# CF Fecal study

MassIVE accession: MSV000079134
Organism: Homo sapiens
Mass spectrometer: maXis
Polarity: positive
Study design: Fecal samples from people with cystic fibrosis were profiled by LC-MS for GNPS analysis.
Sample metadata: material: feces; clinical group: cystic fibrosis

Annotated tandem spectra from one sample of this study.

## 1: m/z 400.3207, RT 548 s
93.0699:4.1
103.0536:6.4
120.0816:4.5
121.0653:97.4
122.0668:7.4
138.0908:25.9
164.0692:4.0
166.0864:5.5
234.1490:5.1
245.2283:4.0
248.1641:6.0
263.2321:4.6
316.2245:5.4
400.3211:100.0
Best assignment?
C26H42NO2+; most likely C26H41NO2 as [M+H]+. No structure assigned.
Fragment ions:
- 400.3211 = C26H42NO2+ precursor
- 248.1641 = C15H22NO2+
- 234.1490 = C14H20NO2+
- 166.0864 = C9H12NO2+
- 138.0908 = C8H12NO+
- 121.0653 = C8H9O+
- 120.0816 = C8H10N+
- 103.0536 = C8H7+
- 93.0699 = C7H9+

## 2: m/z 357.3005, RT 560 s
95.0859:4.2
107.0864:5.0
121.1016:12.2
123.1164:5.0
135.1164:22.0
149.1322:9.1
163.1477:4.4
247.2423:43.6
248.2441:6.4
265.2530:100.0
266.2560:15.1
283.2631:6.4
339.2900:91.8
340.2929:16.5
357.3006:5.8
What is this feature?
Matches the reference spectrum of MG 18:1: C21H40O4, ion [M+H]+.
Fragment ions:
- 357.3006 = C21H41O4+ precursor
- 339.2900 = C21H39O3+ (H2O lost)
- 283.2631 = C18H35O2+ (C3H6O2 lost)
- 265.2530 = C18H33O+ (C3H8O3 lost)
- 247.2423 = C18H31+
- 163.1477 = C12H19+
- 149.1322 = C11H17+
- 135.1164 = C10H15+
- 123.1164 = C9H15+
- 121.1016 = C9H13+
- 107.0864 = C8H11+
- 95.0859 = C7H11+

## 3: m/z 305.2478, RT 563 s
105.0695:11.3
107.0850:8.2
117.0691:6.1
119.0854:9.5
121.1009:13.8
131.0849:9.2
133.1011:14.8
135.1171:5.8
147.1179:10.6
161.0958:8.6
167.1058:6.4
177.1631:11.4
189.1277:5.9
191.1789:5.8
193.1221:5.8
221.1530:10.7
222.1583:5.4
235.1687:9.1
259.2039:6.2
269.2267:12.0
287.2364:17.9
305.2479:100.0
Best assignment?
Tentative: FA 20:4 (C20H32O2, [M+H]+).
Fragment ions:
- 305.2479 = C20H33O2+ precursor
- 287.2364 = C20H31O+ (H2O lost)
- 269.2267 = C20H29+ (2 H2O lost)
- 259.2039 = C18H27O+ (C2H6O lost)
- 235.1687 = C15H23O2+ (C5H10 lost)
- 221.1530 = C14H21O2+ (C6H12 lost)
- 193.1221 = C12H17O2+
- 191.1789 = C14H23+
- 189.1277 = C13H17O+
- 177.1631 = C13H21+
- 167.1058 = C10H15O2+
- 161.0958 = C11H13O+
- 135.1171 = C10H15+
- 133.1011 = C10H13+
- 131.0849 = C10H11+
- 121.1009 = C9H13+
- 119.0854 = C9H11+
- 107.0850 = C8H11+
- 105.0695 = C8H9+

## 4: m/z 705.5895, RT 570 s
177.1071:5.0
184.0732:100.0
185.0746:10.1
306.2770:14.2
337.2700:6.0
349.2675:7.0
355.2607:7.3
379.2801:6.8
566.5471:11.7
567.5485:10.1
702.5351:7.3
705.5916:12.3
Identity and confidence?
Fragments are those of a sphingomyelin. Mass fits SM 34:0;O2, C39H81N2O6P, as [M+H]+. Only the total of carbons and double bonds is known.
Fragment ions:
- 705.5916 = C39H82N2O6P+ precursor
- 567.5485 = C35H71N2O3+
- 566.5471 = C36H72NO3+
- 306.2770 = C20H36NO+
- 184.0732 = C5H15NO4P+

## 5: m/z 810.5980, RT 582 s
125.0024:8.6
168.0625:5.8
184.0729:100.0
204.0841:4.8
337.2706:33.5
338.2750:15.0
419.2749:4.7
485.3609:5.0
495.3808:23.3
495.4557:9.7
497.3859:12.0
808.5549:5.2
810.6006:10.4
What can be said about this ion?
Level 3: PC 38:4 | C46H84NO8P | [M+H]+.
Fragment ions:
- 810.6006 = C46H85NO8P+ precursor
- 495.4557 = C35H59O+
- 495.3808 = C26H56O6P+
- 419.2749 = C32H35+
- 184.0729 = C5H15NO4P+

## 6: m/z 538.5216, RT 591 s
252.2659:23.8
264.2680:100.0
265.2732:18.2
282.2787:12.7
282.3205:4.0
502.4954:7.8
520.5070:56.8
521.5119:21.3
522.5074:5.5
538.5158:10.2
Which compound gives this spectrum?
Fragments are those of a ceramide. Mass fits Cer 18:1;O2/16:0, C34H67NO3, as [M+H]+.
Fragment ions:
- 538.5158 = C34H68NO3+ precursor
- 520.5070 = C34H66NO2+ (H2O lost)
- 502.4954 = C34H64NO+ (2 H2O lost)
- 282.2787 = C18H36NO+
- 264.2680 = C18H34N+

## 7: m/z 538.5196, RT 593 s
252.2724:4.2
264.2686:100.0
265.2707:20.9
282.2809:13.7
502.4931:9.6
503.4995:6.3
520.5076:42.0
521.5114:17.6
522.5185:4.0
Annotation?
Cer 18:1;O2/16:0, C34H67NO3, [M+H]+; ceramide by its class-specific fragments.
Fragment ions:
- 520.5076 = C34H66NO2+ (H2O lost)
- 264.2686 = C18H34N+

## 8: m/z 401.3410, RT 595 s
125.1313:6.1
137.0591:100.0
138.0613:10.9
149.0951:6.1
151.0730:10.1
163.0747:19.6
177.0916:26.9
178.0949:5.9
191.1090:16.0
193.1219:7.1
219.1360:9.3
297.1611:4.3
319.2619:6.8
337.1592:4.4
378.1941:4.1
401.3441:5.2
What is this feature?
Ion formula C27H45O2+; adduct and structure open.
Fragment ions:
- 401.3441 = C27H45O2+ precursor
- 319.2619 = C21H35O2+ (C6H10 lost)
- 193.1219 = C12H17O2+
- 177.0916 = C11H13O2+
- 163.0747 = C10H11O2+
- 149.0951 = C10H13O+
- 137.0591 = C8H9O2+
Candidates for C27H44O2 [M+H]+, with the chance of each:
- 0.30 CC(=CCCC1(C)CCc2cc(O)cc(C)c2O1)CCCC(C)CCCC(C)C
- 0.70 something else

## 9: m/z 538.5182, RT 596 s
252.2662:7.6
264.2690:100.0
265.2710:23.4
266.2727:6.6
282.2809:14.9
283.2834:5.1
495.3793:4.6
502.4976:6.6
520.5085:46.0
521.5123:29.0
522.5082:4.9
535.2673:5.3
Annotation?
ceramide; Cer 18:1;O2/16:0; C34H67NO3; [M+H]+.
Fragment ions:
- 520.5085 = C34H66NO2+ (H2O lost)
- 502.4976 = C34H64NO+ (2 H2O lost)
- 264.2690 = C18H34N+

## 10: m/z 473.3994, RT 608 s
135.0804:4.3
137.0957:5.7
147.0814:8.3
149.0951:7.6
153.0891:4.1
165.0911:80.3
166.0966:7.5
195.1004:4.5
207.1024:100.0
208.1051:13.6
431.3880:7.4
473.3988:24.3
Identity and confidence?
[M+H]+ of C31H52O3. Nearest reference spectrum alpha-TOCHOPHERYL ACETATE, CC(=O)Oc1c(C)c(C)c2c(c1C)CCC(C)(CCCC(C)CCCC(C)CCCC(C)C)O2; the fit is partial, so an isomer is as likely. Branching and double-bond position are not determined by this spectrum.
Fragment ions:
- 473.3988 = C31H53O3+ precursor
- 431.3880 = C29H51O2+ (C2H2O lost)
- 207.1024 = C12H15O3+
- 165.0911 = C10H13O2+
- 149.0951 = C10H13O+
- 137.0957 = C9H13O+
- 135.0804 = C9H11O+

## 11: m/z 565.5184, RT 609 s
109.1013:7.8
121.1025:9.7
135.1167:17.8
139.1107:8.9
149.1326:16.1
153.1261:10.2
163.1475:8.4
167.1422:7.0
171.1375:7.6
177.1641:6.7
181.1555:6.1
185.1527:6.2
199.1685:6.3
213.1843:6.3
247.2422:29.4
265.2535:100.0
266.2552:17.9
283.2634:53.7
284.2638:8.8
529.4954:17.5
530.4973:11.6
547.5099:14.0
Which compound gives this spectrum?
Ion formula C36H69O4+; adduct and structure open.
Fragment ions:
- 547.5099 = C36H67O3+ (H2O lost)
- 529.4954 = C36H65O2+ (2 H2O lost)
- 283.2634 = C18H35O2+
- 265.2535 = C18H33O+
- 247.2422 = C18H31+
- 213.1843 = C13H25O2+
- 199.1685 = C12H23O2+
- 185.1527 = C11H21O2+
- 177.1641 = C13H21+
- 171.1375 = C10H19O2+
- 167.1422 = C11H19O+
- 163.1475 = C12H19+
- 149.1326 = C11H17+
- 139.1107 = C9H15O+
- 135.1167 = C10H15+
- 109.1013 = C8H13+

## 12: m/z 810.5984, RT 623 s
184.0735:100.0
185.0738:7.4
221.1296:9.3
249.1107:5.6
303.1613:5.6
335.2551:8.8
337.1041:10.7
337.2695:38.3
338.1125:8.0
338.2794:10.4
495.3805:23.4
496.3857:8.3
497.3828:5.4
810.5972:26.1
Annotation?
Lipid: PC 38:4 (C46H84NO8P, [M+H]+).
Fragment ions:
- 810.5972 = C46H85NO8P+ precursor
- 495.3805 = C26H56O6P+
- 337.1041 = C13H22O8P+
- 249.1107 = C14H17O4+
- 221.1296 = C10H22O3P+
- 184.0735 = C5H15NO4P+
